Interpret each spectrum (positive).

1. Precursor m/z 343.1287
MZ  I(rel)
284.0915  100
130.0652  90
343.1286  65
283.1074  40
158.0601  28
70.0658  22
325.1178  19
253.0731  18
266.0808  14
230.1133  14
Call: Best ion formula, uncertain: C18H19N2O5+. RT = 267 s.
Peak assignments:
343.1286 C18H19N2O5+ (precursor)
325.1178 C18H17N2O4+ (H2O lost)
284.0915 C16H14NO4+ (C2H5NO lost)
283.1074 C16H15N2O3+ (C2H4O2 lost)
266.0808 C16H12NO3+ (C2H7NO2 lost)
253.0731 C15H11NO3+•
158.0601 C10H8NO+
130.0652 C9H8N+
70.0658 C4H8N+

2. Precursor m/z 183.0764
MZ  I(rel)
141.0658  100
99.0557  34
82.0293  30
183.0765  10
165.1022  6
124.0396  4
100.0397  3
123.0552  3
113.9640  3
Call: Composition C8H11N2O3+; not identified further. RT = 270 s.
Peak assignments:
183.0765 C8H11N2O3+ (precursor)
141.0658 C6H9N2O2+ (C2H2O lost)
124.0396 C6H6NO2+ (C2H5NO lost)
99.0557 C4H7N2O+ (C4H4O2 lost)
82.0293 C4H4NO+

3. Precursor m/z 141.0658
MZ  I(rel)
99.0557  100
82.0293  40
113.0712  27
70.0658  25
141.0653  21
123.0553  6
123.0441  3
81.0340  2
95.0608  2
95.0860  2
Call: Likely formula C6H8N2O2 ([M+H]+, ion C6H9N2O2+). RT = 290 s.
Peak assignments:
141.0653 C6H9N2O2+ (precursor)
123.0553 C6H7N2O+ (H2O lost)
113.0712 C5H9N2O+ (CO lost)
99.0557 C4H7N2O+ (C2H2O lost)
82.0293 C4H4NO+ (C2H5NO lost)
70.0658 C4H8N+ (C2HNO2 lost)

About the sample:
Acquired on: Q Exactive
Study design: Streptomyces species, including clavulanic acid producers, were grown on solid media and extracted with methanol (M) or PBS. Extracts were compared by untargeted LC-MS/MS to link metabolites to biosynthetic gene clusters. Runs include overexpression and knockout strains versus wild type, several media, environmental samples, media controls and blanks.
Sample metadata: extract: methanol; run type: medium control; medium: YMS
Project: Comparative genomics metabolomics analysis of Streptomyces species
